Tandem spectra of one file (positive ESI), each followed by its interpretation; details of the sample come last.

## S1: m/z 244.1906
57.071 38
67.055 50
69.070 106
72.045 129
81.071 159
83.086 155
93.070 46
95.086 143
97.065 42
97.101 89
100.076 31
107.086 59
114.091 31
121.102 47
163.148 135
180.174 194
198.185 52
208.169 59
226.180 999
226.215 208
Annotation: Assigned ions: 226.180 C13H24NO2+, 180.174 C12H22N+, 81.071 C6H9+. Likely formula C13H25NO3 ([M+H]+, ion C13H26NO3+). (p = 0.86). Elutes at 5.1 min.
Ranked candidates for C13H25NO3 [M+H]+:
- CN(C)C(=O)CCCCCCCCCC(=O)O (in silico) 9%
- N-Undecanoylglycine, CCCCCCCCCCC(=O)NCC(=O)O 4%
- 12-formamidododecanoic acid, O=CNCCCCCCCCCCCC(=O)O 4%
- 12-(methylamino)-12-oxododecanoic acid, CNC(=O)CCCCCCCCCCC(=O)O 3%
- other 80%

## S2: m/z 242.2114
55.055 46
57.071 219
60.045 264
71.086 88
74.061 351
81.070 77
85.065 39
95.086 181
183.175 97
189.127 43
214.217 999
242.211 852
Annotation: Fragment formulas: 214.217 C13H28NO+, 74.061 C3H8NO+. The ion is C14H28NO2+. (p = 0.97). Elutes at 4.8 min.

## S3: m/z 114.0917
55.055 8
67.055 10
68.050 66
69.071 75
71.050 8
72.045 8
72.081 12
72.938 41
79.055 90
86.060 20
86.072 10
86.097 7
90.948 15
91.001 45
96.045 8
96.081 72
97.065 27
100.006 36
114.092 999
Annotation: Fragments: 79.055 C6H7+, 69.071 C5H9+. The ion is C6H12NO+. May be an in-source fragment. (p = 1.00). Elutes at 5.2 min.

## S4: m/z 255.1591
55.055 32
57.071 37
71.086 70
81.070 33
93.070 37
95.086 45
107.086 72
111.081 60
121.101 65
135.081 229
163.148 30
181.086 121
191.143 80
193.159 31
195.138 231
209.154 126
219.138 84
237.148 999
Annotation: Peaks explained: 237.148 C14H21O3+, 209.154 C13H21O2+, 181.086 C10H13O3+, 135.081 C9H11O+. Level 3: related to the [M+H]+ ion of 3,4-Dimethyl-5-pentyl-2-furanpropanoic acid, CCCCCc1oc(CCC(=O)O)c(C)c1C, with +O (+15.9949 Da). Formula C14H22O4, [M+H]+. The scaffold is a hypothesis. Elutes at 5.2 min.

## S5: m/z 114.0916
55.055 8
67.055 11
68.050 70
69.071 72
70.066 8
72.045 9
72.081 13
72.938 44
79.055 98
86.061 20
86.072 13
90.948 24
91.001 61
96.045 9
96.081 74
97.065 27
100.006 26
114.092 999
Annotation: Fragments: 97.065 C6H9O+, 96.081 C6H10N+, 86.061 C4H8NO+, 79.055 C6H7+, 69.071 C5H9+, 68.050 C4H6N+. The ion is C6H12NO+. (p = 1.00). Elutes at 5.1 min.

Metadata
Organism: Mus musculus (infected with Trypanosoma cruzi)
Mass spectrometer: Q Exactive
Method: polar C18, positive mode, Q Exactive
Extract: methanol (100%)
Material: blood plasma
Latitude and longitude as deposited: 35.19 N, 97.44 W
Health: acute Chagas disease
Treatment: vehicle
Study: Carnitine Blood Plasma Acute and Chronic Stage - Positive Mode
